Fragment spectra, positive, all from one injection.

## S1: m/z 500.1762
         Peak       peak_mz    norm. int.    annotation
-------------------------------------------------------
            1       81.0342             5      C5H5O+
            2       85.0292             4     C4H5O2+
            3      140.0468             6
            4      181.0496           100     C9H9O4+
            5      199.0602             7    C9H11O5+
            6      325.0918             6   C15H17O8+
            7      343.1023             6   C15H19O9+
Identity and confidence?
Ion C22H30NO12+, likely [M+NH4]+ of C22H26O12; structure open. Class: Tannins. Collision energy 27.5.
Structure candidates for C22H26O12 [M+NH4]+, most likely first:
- 4-Hydroxy-2-methoxyphenol 1-O-(6-O-syringoyl)glucoside, COc1cc(O)ccc1OC1OC(COC(=O)c2cc(OC)c(O)c(OC)c2)C(O)C(O)C1O 23%
- COc1cc(OC2OC(COC(=O)c3cc(OC)c(O)c(OC)c3)C(O)C(O)C2O)ccc1O 12%
- something else 65%

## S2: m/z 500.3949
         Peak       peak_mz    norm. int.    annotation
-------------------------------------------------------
            1       57.0708            37       C4H9+
            2       89.0603            51
            3       93.0705            13       C7H9+
            4      121.0650            58      C8H9O+
            5      133.0860            28
            6      165.0911            16   C10H13O2+
            7      177.1278            10    C12H17O+
            8      221.1540            14   C14H21O2+
            9      315.1802            35   C16H27O6+
           10      371.2428           100   C20H35O6+
What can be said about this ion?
Ion C28H54NO6+, likely [M+NH4]+ of C28H50O6; structure open. Collision energy 27.5.

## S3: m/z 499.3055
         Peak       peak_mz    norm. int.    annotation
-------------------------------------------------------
            1      125.0598            61     C7H9O2+
            2      137.0597            18     C8H9O2+
            3      153.0546           100     C8H9O3+
            4      163.0750            10   C10H11O2+
            5      167.0703             8    C9H11O3+
            6      177.0906            10   C11H13O2+
            7      179.0701            22   C10H11O3+
            8      193.0860            37   C11H13O3+
            9      481.2933             9
           10      499.3006            11 C30H43O6+ (precursor)
Annotation?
The ion is C30H43O6+. Collision energy 27.5.

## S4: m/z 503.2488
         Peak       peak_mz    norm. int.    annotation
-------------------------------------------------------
            1       85.0290            34     C4H5O2+
            2       93.0704            22       C7H9+
            3      105.0186            32     C3H5O4+
            4      105.0702            28       C8H9+
            5      127.0391            26     C6H7O3+
            6      131.0856            29     C10H11+
            7      145.1011            32     C11H13+
            8      159.1168            25     C12H15+
            9      201.1637           100     C15H21+
           10      219.1743            80    C15H23O+
Identity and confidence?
The ion is C24H39O11+. Collision energy 27.5.

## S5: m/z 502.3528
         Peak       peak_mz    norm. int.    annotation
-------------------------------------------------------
            1      125.0600            61     C7H9O2+
            2      137.0598            56     C8H9O2+
            3      139.0390            12     C7H7O3+
            4      151.0754            24    C9H11O2+
            5      153.0547           100     C8H9O3+
            6      163.0755            16   C10H11O2+
            7      177.0913            16   C11H13O2+
            8      425.2687            11 C27H37O4+ (loss of C3H11NO)
            9      439.2848            24 C28H39O4+ (loss of C2H9NO)
           10      457.2949            95 C28H41O5+ (loss of C2H7N)
Best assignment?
The ion is C30H48NO5+. Collision energy 27.5.

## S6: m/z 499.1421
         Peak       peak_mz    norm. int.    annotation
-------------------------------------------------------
            1       69.0343             1      C4H5O+
            2       85.0292             1     C4H5O2+
            3      153.0189             1     C7H5O4+
            4      175.0365             1   C8H8NaO3+
            5      203.0529             2  C6H12NaO6+
            6      259.0793             1  C9H16NaO7+
            7      337.0898             1 C14H18NaO8+
            8      347.0951            13 C12H20NaO10+
            9      499.1420           100 C20H28NaO13+ (precursor)
Annotation?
Ion C20H28NaO13+, likely [M+Na]+ of C20H28O13; structure open. Class: Organooxygen compounds. Collision energy 27.5.

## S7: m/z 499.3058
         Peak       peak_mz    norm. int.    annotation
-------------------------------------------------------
            1      123.0442            11     C7H7O2+
            2      125.0599            71     C7H9O2+
            3      137.0597            74     C8H9O2+
            4      151.0754            13    C9H11O2+
            5      153.0546           100     C8H9O3+
            6      163.0753            33   C10H11O2+
            7      177.0910            27   C11H13O2+
            8      463.2834             9 C30H39O4+ (loss of 2 H2O)
            9      481.2948            36 C30H41O5+ (loss of H2O)
           10      499.3054            25 C30H43O6+ (precursor)
What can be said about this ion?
The ion is C30H43O6+. Collision energy 27.5.

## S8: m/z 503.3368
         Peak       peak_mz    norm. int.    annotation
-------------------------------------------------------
            1       55.0551            54       C4H7+
            2       83.0498           100      C5H7O+
            3       93.0705            32       C7H9+
            4       95.0862            25      C7H11+
            5      107.0859            33      C8H11+
            6      121.1014            36      C9H13+
            7      135.1169            32     C10H15+
            8      265.1949            50     C20H25+
            9      283.2055            88    C20H27O+
           10      301.2160            69   C20H29O2+
What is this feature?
The ion is C30H47O6+. Collision energy 27.5.

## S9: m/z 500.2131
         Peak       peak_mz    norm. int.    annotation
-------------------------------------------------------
            1       69.0343            18      C4H5O+
            2       79.0549            15       C6H7+
            3       93.0704            73       C7H9+
            4      105.0702            14       C8H9+
            5      119.0858            25      C9H11+
            6      121.1014           100      C9H13+
            7      149.0961            51    C10H13O+
            8      167.1066            20   C10H15O2+
            9      293.1377            14   C16H21O5+
           10      311.1488            19   C16H23O6+
What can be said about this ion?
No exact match. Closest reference: cypellocarpin A, CC(C)(O)C1CC=C(C(=O)OCC2OC(Oc3cc(C(=O)O)cc(O)c3O)C(O)C(O)C2O)CC1 ([M+NH4]+ 516.2076), shifted by -15.9949 (-O). Ion C23H34NO11+, neutral C23H30O11. The formula is firmer than the structure. Collision energy 27.5.

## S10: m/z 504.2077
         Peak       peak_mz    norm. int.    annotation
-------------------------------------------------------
            1       85.0291            38     C4H5O2+
            2      127.0391            22     C6H7O3+
            3      151.0754            29    C9H11O2+
            4      177.0910            95   C11H13O2+
            5      189.0910            17   C12H13O2+
            6      221.1172           100   C13H17O3+
            7      239.1277            78   C13H19O4+
            8      245.1172            22   C15H17O3+
            9      263.1279            36   C15H19O4+
           10      305.1387            27   C17H21O5+
Annotation?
Ion C22H34NO12+, likely [M+NH4]+ of C22H30O12; structure open. Collision energy 27.5.

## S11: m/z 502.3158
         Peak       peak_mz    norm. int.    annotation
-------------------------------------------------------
            1      125.0599            68     C7H9O2+
            2      137.0598            55     C8H9O2+
            3      141.0547            13     C7H9O3+
            4      151.0390            41     C8H7O3+
            5      153.0547           100     C8H9O3+
            6      163.0754            48   C10H11O2+
            7      177.0910            31   C11H13O2+
            8      439.2486            20 C27H35O5+ (loss of C2H9NO)
            9      453.2636            27 C28H37O5+ (loss of CH7NO)
           10      471.2741            40 C28H39O6+ (loss of CH5N)
Best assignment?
The ion is C29H44NO6+. Collision energy 27.5.

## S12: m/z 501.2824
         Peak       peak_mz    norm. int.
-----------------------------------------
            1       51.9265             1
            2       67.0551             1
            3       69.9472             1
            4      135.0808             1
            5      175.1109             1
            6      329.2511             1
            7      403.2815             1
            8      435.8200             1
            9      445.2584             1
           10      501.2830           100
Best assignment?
Not annotated. Collision energy 27.5.

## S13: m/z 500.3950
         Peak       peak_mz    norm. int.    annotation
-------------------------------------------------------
            1       57.0708            48       C4H9+
            2       89.0603            47
            3       91.0550             9       C7H7+
            4       93.0705            17       C7H9+
            5      121.0651            63      C8H9O+
            6      133.0862            19
            7      165.0912            19   C10H13O2+
            8      315.1802           100   C16H27O6+
            9      371.2432            19   C20H35O6+
           10      427.3057            45 C24H43O6+ (loss of C4H11N)
Best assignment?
Ion C28H54NO6+, likely [M+NH4]+ of C28H50O6; structure open. Class: Benzene and substituted derivatives. Collision energy 27.5.

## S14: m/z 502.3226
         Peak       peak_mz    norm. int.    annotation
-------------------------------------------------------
            1       85.0289             5     C4H5O2+
            2       87.0447            31     C4H7O2+
            3       89.0603           100     C4H9O2+
            4      105.0701             5       C8H9+
            5      131.0704             8    C6H11O3+
            6      133.0860            50    C6H13O3+
            7      175.0968             5    C8H15O4+
            8      177.1123            13    C8H17O4+
            9      201.1637             8     C15H21+
           10      219.1745             5    C15H23O+
What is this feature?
The ion is C22H48NO11+. Collision energy 27.5.
Structure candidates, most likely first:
- NCCOCCOCCOCCOCCOCCOCCOCCOCCOCCOCCO as [M+H]+ 14%
- C=COCCOCCOCCOCCOCCOCCOCCOCCOCCOCCO as [M+NH4]+ 14%
- 1,4,7,10,13,16,19,22,25,28,31-undecaoxacyclotritriacontane, C1COCCOCCOCCOCCOCCOCCOCCOCCOCCOCCO1 as [M+NH4]+ 6%
- CC(C)(C)OC(=O)COCCOCCOCCOCCOCCOCCOCCOCCO as [M+NH4]+ 3%
- something else 63%

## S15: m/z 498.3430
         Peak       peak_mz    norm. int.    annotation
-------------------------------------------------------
            1       67.0550            39       C5H7+
            2       79.0549            26       C6H7+
            3       81.0705            50       C6H9+
            4       91.0548            15       C7H7+
            5       93.0704            38       C7H9+
            6       95.0860            19      C7H11+
            7      107.0859            22      C8H11+
            8      269.1745            46   C15H25O4+
            9      445.2952            18 C27H41O5+ (loss of 2 H2O + NH3)
           10      463.3053           100 C27H43O6+ (loss of H2O + NH3)
Annotation?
Ion C27H48NO7+, likely [M+NH4]+ of C27H44O7; structure open. Collision energy 27.5.

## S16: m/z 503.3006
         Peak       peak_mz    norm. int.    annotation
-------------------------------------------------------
            1      123.0443            39     C7H7O2+
            2      137.0598           100     C8H9O2+
            3      139.0389            31     C7H7O3+
            4      140.0468            74    C7H8O3+•
            5      151.0754            33    C9H11O2+
            6      153.0547            42     C8H9O3+
            7      167.0704            36    C9H11O3+
            8      169.0496            51     C8H9O4+
            9      471.2742            44 C28H39O6+ (loss of CH4O)
           10      503.3001            48 C29H43O7+ (precursor)
What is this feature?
Ion C29H43O7+, likely [M+H]+ of C29H42O7; structure open. Collision energy 27.5.
Structure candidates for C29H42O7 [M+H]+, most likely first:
- COC1=CC(=O)C(O)=C(CCCCCCCCCCCCCCc2cc(O)c(C)c(OC)c2O)C1=O (in silico) 13%
- something else 87%

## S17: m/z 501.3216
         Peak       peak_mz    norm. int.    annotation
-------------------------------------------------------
            1      125.0600             5     C7H9O2+
            2      135.0800             5     C9H11O+
            3      137.0597            11     C8H9O2+
            4      139.0754            49    C8H11O2+
            5      151.0755            10    C9H11O2+
            6      153.0544             9     C8H9O3+
            7      167.0704           100    C9H11O3+
            8      177.0913             6   C11H13O2+
            9      469.2958            13 C29H41O5+ (loss of CH4O)
           10      501.3207             9 C30H45O6+ (precursor)
Annotation?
Ion C30H45O6+, likely [M+H]+ of C30H44O6; structure open. Collision energy 27.5.

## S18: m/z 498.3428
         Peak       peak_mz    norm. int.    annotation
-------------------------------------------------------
            1       67.0551            37       C5H7+
            2       79.0549            24       C6H7+
            3       81.0706            46       C6H9+
            4       91.0548            19       C7H7+
            5       93.0705            36       C7H9+
            6       95.0861            16      C7H11+
            7      107.0859            22      C8H11+
            8      149.1326            17     C11H17+
            9      269.1748            56   C15H25O4+
           10      463.3053           100 C27H43O6+ (loss of H2O + NH3)
Which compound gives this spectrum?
Ion C27H48NO7+, likely [M+NH4]+ of C27H44O7; structure open. Collision energy 27.5.

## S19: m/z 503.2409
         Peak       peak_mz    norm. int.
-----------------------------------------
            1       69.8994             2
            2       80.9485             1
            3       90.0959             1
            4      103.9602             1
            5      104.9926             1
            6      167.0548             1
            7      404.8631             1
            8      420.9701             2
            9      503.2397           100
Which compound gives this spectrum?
Not annotated. Collision energy 27.5.

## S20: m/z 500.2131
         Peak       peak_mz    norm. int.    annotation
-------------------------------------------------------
            1       69.0343            18      C4H5O+
            2       79.0549            15       C6H7+
            3       93.0704            73       C7H9+
            4      105.0702            14       C8H9+
            5      119.0858            25      C9H11+
            6      121.1014           100      C9H13+
            7      149.0961            51    C10H13O+
            8      167.1066            20   C10H15O2+
            9      293.1377            14   C16H21O5+
           10      311.1488            19   C16H23O6+
Which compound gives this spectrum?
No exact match. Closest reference: cypellocarpin A, CC(C)(O)C1CC=C(C(=O)OCC2OC(Oc3cc(C(=O)O)cc(O)c3O)C(O)C(O)C2O)CC1 ([M+NH4]+ 516.2076), shifted by -15.9949 (-O). Formula C23H30O11, [M+NH4]+. The scaffold is a hypothesis. Collision energy 27.5.

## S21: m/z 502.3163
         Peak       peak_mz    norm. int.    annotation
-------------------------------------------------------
            1       89.0603            58
            2      121.0651            40      C8H9O+
            3      125.0599            69     C7H9O2+
            4      133.0860            36
            5      151.0391            41     C8H7O3+
            6      153.0546           100     C8H9O3+
            7      163.0753            48   C10H11O2+
            8      177.0910            38   C11H13O2+
            9      359.2063            44
           10      471.2747            46 C28H39O6+ (loss of CH5N)
What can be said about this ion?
The ion is C29H44NO6+. Collision energy 27.5.

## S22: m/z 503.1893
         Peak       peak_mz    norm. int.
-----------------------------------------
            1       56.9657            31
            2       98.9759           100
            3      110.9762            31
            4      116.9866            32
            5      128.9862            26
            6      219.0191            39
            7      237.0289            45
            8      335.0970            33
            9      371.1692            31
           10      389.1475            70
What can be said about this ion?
Not annotated. Collision energy 27.5.

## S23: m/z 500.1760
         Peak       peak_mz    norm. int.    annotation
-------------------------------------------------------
            1       81.0342             4      C5H5O+
            2      140.0466             5
            3      171.0653             8    C8H11O4+
            4      181.0495           100     C9H9O4+
            5      199.0601            10    C9H11O5+
            6      325.0920             6   C15H17O8+
            7      343.1015             7   C15H19O9+
What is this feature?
Ion C22H30NO12+, likely [M+NH4]+ of C22H26O12; structure open. Collision energy 27.5.
Structure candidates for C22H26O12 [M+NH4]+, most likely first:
- 4-Hydroxy-2-methoxyphenol 1-O-(6-O-syringoyl)glucoside, COc1cc(O)ccc1OC1OC(COC(=O)c2cc(OC)c(O)c(OC)c2)C(O)C(O)C1O 23%
- COc1cc(OC2OC(COC(=O)c3cc(OC)c(O)c(OC)c3)C(O)C(O)C2O)ccc1O 12%
- something else 65%

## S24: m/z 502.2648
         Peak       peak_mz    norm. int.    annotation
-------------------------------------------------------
            1       93.0705            45       C7H9+
            2      105.0703            69       C8H9+
            3      107.0860            75      C8H11+
            4      119.0857            50      C9H11+
            5      121.1014            74      C9H13+
            6      145.1012            90     C11H13+
            7      161.1326            66     C12H17+
            8      163.1118            81    C11H15O+
            9      201.1639           100     C15H21+
           10      219.1746            92    C15H23O+
Annotation?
Ion C24H40NO10+, likely [M+NH4]+ of C24H36O10; structure open. Collision energy 27.5.

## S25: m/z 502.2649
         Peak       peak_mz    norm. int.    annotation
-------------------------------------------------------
            1       81.0706            33       C6H9+
            2       91.0547            38       C7H7+
            3       93.0704            36       C7H9+
            4      105.0703            60       C8H9+
            5      107.0859            35      C8H11+
            6      119.0858            35      C9H11+
            7      131.0856            42     C10H11+
            8      145.1012            73     C11H13+
            9      159.1169            39     C12H15+
           10      201.1637           100     C15H21+
Which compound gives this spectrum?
Ion C24H40NO10+, likely [M+NH4]+ of C24H36O10; structure open. Collision energy 27.5.

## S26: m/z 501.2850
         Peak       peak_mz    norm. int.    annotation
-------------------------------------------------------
            1      123.0442            14     C7H7O2+
            2      139.0391            19     C7H7O3+
            3      139.0754            79    C8H11O2+
            4      151.0754            31    C9H11O2+
            5      153.0547            26     C8H9O3+
            6      167.0704           100    C9H11O3+
            7      169.0495            13     C8H9O4+
            8      451.2480            10 C28H35O5+ (loss of CH6O2)
            9      469.2583            35 C28H37O6+ (loss of CH4O)
           10      483.2740            20 C29H39O6+ (loss of H2O)
Which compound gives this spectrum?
The ion is C29H41O7+. Collision energy 27.5.

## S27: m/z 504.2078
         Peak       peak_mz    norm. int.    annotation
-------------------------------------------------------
            1       85.0290            81     C4H5O2+
            2       95.0861            39      C7H11+
            3      105.0187            42     C3H5O4+
            4      127.0392            57     C6H7O3+
            5      137.0596            36     C8H9O2+
            6      177.0910            72   C11H13O2+
            7      203.1795            96     C15H23+
            8      221.1173           100   C13H17O3+
            9      239.1279            91   C13H19O4+
           10      263.1278            39   C15H19O4+
Which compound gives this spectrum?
Ion C22H34NO12+, likely [M+NH4]+ of C22H30O12; structure open. Collision energy 27.5.

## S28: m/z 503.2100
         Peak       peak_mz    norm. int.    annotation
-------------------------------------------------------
            1      191.0824             1
            2      333.0794             3 C11H18NaO10+
            3      335.0954             3 C11H20NaO10+
            4      371.1675             1 C16H28NaO8+
            5      445.1676             1 C18H30NaO11+ (loss of C3H6O)
            6      503.2099           100 C21H36NaO12+ (precursor)
Annotation?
Ion C21H36NaO12+, likely [M+Na]+ of C21H36O12; structure open. Collision energy 27.5.

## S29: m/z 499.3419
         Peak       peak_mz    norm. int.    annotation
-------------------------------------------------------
            1      124.0520             7
            2      137.0597            48     C8H9O2+
            3      139.0754            63    C8H11O2+
            4      151.0754            20    C9H11O2+
            5      153.0547            12     C8H9O3+
            6      163.0753            12   C10H11O2+
            7      167.0703           100    C9H11O3+
            8      177.0910            14   C11H13O2+
            9      467.3157            15 C30H43O4+ (loss of CH4O)
           10      499.3438             9 C31H47O5+ (precursor)
What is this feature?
The ion is C31H47O5+. Collision energy 27.5.

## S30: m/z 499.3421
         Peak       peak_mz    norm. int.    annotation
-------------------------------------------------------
            1       91.0548             5       C7H7+
            2      121.0650             9      C8H9O+
            3      124.0520             5
            4      137.0598            81     C8H9O2+
            5      139.0754            26    C8H11O2+
            6      151.0754            57    C9H11O2+
            7      163.0754            10   C10H11O2+
            8      167.0703             5    C9H11O3+
            9      177.0910             6   C11H13O2+
           10      499.3418           100 C31H47O5+ (precursor)
Identity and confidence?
The ion is C31H47O5+. Collision energy 27.5.

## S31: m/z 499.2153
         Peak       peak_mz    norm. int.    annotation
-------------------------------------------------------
            1       81.0706             2       C6H9+
            2      221.1517             4 C12H22NaO2+
            3      251.1624             3 C13H24NaO3+
            4      383.2040            10 C18H32NaO7+
            5      407.2028             2
            6      413.2137             2 C19H34NaO8+ (loss of C3H2O3)
            7      425.2144            23 C20H34NaO8+ (loss of C2H2O3)
            8      455.2249             7 C21H36NaO9+ (loss of CO2)
            9      469.2050            19 C21H34NaO10+ (loss of CH2O)
           10      499.2151           100 C22H36NaO11+ (precursor)
What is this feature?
Ion C22H36NaO11+, likely [M+Na]+ of C22H36O11; structure open. Collision energy 27.5.

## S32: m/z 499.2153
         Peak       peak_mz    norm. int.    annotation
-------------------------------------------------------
            1      185.0422             1  C6H10NaO5+
            2      331.0999            31 C12H20NaO9+
            3      499.2149           100 C22H36NaO11+ (precursor)
Identity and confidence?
The ion is C22H36NaO11+. Collision energy 27.5.
Structure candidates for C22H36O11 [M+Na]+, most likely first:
- CC(C)=CCCC(C)=CC(=O)OC1OC(COC2OC(C)C(O)C(O)C2O)C(O)C(O)C1O 28%
- something else 72%

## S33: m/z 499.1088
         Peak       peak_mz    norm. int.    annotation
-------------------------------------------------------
            1       79.0185             7      C5H3O+
            2       85.0291             4     C4H5O2+
            3      143.0340             7     C6H7O4+
            4      153.0183           100     C7H5O4+
            5      181.0496            18     C9H9O4+
            6      195.0289             9     C9H7O5+
            7      209.0445            43    C10H9O5+
            8      255.0501             6   C11H11O7+
            9      275.0548             5   C14H11O6+
           10      347.0947            10
Identity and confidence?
Ion C21H23O14+, likely [M+H]+ of C21H22O14; structure open. Collision energy 27.5.

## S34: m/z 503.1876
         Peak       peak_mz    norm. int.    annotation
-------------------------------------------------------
            1       69.0343            16      C4H5O+
            2       71.0499             5      C4H7O+
            3       81.0342            19      C5H5O+
            4       85.0291            17     C4H5O2+
            5       97.0289             7     C5H5O2+
            6       99.0446             6     C5H7O2+
            7      161.0709             5    C9H9N2O+
            8      207.0765            88 C10H11N2O3+
            9      323.1237            32 C15H19N2O6+
           10      341.1343           100 C15H21N2O7+
Identity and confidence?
Ion C21H31N2O12+, likely [M+H]+ of C21H30N2O12; structure open. Collision energy 27.5.

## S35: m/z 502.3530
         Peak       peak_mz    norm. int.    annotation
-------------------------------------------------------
            1      125.0599            53     C7H9O2+
            2      137.0598            54     C8H9O2+
            3      151.0755            23    C9H11O2+
            4      152.0470            16    C8H8O3+•
            5      153.0547           100     C8H9O3+
            6      163.0750            17   C10H11O2+
            7      167.0703            22    C9H11O3+
            8      177.0909            15   C11H13O2+
            9      439.2849            20 C28H39O4+ (loss of C2H9NO)
           10      457.2948            86 C28H41O5+ (loss of C2H7N)
Best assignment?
Ion C30H48NO5+, likely [M+NH4]+ of C30H44O5; structure open. Collision energy 27.5.

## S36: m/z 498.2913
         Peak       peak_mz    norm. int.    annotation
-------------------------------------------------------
            1       67.0551            24       C5H7+
            2       81.0706            41       C6H9+
            3       93.0704            11       C7H9+
            4      133.1014             9     C10H13+
            5      159.1170            12     C12H15+
            6      177.1275            18    C12H17O+
            7      179.1434             9    C12H19O+
            8      243.1593            39   C13H23O4+
            9      269.1748           100   C15H25O4+
           10      301.2009            12   C16H29O5+
Best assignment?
Ion C22H44NO11+, likely [M+NH4]+ of C22H40O11; structure open. Collision energy 27.5.

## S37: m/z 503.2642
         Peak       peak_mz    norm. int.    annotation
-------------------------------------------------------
            1       67.0551            27       C5H7+
            2       81.0706            21       C6H9+
            3      123.0443            64     C7H7O2+
            4      141.0546            43     C7H9O3+
            5      153.0547            19     C8H9O3+
            6      168.0419            46    C8H8O4+•
            7      169.0496           100     C8H9O4+
            8      183.0654            69    C9H11O4+
            9      475.2693            34 C27H39O7+ (loss of CO)
           10      503.2643            64 C28H39O8+ (precursor)
Best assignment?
The ion is C28H39O8+. Collision energy 27.5.

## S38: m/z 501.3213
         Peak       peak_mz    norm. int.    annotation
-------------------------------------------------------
            1      107.0494            11      C7H7O+
            2      125.0599            55     C7H9O2+
            3      135.0803             9     C9H11O+
            4      137.0598            49     C8H9O2+
            5      151.0755            29    C9H11O2+
            6      153.0547            64     C8H9O3+
            7      163.0754           100   C10H11O2+
            8      177.0910            74   C11H13O2+
            9      465.3001            17 C30H41O4+ (loss of 2 H2O)
           10      483.3108            76 C30H43O5+ (loss of H2O)
Best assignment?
The ion is C30H45O6+. Collision energy 27.5.

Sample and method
Organism listed for the study: Ardisia japonica
Instrument: Q Exactive
Project: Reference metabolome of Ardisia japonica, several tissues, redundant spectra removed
